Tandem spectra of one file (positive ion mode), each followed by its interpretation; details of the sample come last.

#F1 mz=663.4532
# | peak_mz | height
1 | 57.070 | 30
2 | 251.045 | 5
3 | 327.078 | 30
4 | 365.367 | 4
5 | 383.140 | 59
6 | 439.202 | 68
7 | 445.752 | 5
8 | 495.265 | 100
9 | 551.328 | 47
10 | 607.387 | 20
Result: Unassigned. tR 633 s.

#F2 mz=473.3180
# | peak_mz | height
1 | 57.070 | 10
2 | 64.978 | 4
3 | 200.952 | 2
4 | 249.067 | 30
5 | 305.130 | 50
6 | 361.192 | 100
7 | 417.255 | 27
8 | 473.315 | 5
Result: Ion C29H46O3P+, likely [M+H]+ of C29H45O3P; structure open. tR 544 s.
Peak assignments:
  473.315 precursor
  417.255 C25H38O3P+
  361.192 C21H30O3P+
  305.130 C17H22O3P+
  249.067 C13H14O3P+
  57.070 C4H9+
Chance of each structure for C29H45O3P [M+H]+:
  CC(C)(C)c1ccc(OP(C)(=O)Oc2ccc(C(C)(C)C)cc2C(C)(C)C)c(C(C)(C)C)c1 25%
  bis(2,4-ditert-butylphenyl) methyl phosphite, COP(Oc1ccc(C(C)(C)C)cc1C(C)(C)C)Oc1ccc(C(C)(C)C)cc1C(C)(C)C 14%
  Cc1cc(C(C)(C)C)c(OP(O)Oc2ccc(C(C)(C)C)cc2C(C)(C)C)c(C(C)(C)C)c1 11%
  not listed 50%

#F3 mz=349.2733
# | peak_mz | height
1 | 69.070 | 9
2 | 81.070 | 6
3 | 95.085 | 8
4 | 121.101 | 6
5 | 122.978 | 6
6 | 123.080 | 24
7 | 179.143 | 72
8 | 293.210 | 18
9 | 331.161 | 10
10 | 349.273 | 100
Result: Ion formula C22H37O3+; adduct and structure open. tR 568 s.
Peak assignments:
  349.273 precursor
  179.143 C12H19O+
  123.080 C8H11O+
  95.085 C7H11+
  81.070 C6H9+
  69.070 C5H9+

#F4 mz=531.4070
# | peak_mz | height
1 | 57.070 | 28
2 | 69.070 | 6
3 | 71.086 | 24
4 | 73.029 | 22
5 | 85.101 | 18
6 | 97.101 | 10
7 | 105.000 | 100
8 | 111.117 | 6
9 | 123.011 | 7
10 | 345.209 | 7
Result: C30H58O5S, [M+H]+: C(CCCCCCCCCCC)OC(=O)CCSCCC(=O)OCCCCCCC(O)CCCCC or an isomer (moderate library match). Chain, branch and double-bond positions are not determined. Compound class: Carboxylic acids and derivatives. tR 586 s.
Peak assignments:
  345.209 C18H33O4S+
  123.011 C3H7O3S+
  111.117 C8H15+
  105.000 C3H5O2S+
  97.101 C7H13+
  85.101 C6H13+
  73.029 C3H5O2+
  71.086 C5H11+

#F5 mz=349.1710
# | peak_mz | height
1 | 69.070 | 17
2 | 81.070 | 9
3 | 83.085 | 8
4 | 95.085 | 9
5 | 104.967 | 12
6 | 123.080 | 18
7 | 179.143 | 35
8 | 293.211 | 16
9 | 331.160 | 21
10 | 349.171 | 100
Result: Formula only (level 4): C22H21FN2O, [M+H]+. tR 543 s.
Peak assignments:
  349.171 precursor
  331.160 C22H20FN2+
  123.080 C8H11O+
  95.085 C7H11+
  83.085 C6H11+
  81.070 C6H9+
  69.070 C5H9+

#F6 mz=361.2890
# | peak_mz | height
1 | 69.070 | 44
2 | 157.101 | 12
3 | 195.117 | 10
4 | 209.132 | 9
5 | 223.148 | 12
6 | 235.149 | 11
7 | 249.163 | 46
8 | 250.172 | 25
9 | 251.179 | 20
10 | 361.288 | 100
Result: Best ion formula, uncertain: C27H37+. tR 538 s.
Peak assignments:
  361.288 precursor
  251.179 C19H23+
  250.172 C19H22+•
  249.163 C19H21+
  223.148 C17H19+
  209.132 C16H17+
  195.117 C15H15+
  157.101 C12H13+
  69.070 C5H9+

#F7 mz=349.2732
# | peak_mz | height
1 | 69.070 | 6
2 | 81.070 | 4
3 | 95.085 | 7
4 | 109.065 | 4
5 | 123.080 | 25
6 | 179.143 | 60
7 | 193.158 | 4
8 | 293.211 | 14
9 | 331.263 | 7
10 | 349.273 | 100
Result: Ion formula C22H37O3+; adduct and structure open. tR 590 s.
Peak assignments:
  349.273 precursor
  331.263 C22H35O2+
  293.211 C18H29O3+
  193.158 C13H21O+
  179.143 C12H19O+
  123.080 C8H11O+
  109.065 C7H9O+
  95.085 C7H11+
  81.070 C6H9+
  69.070 C5H9+

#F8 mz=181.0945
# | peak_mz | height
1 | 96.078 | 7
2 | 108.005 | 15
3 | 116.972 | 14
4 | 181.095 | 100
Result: Ion C7H14N2NaO2+, likely [M+Na]+ of C7H14N2O2; structure open. tR 670 s.
Peak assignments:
  181.095 precursor
  108.005 C3H3NNaO2+
  96.078 C4H11NNa+
Chance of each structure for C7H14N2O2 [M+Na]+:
  N-(diethylcarbamoyl)acetamide, CCN(CC)C(=O)NC(C)=O 25%
  not listed 75%

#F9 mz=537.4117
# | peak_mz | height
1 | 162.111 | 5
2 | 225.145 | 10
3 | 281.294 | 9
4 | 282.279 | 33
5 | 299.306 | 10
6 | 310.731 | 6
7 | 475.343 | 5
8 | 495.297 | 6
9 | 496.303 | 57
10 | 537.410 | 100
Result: Unknown. tR 544 s.

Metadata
Source given for the study: environmental samples
Mass spectrometer: Q Exactive
Preparation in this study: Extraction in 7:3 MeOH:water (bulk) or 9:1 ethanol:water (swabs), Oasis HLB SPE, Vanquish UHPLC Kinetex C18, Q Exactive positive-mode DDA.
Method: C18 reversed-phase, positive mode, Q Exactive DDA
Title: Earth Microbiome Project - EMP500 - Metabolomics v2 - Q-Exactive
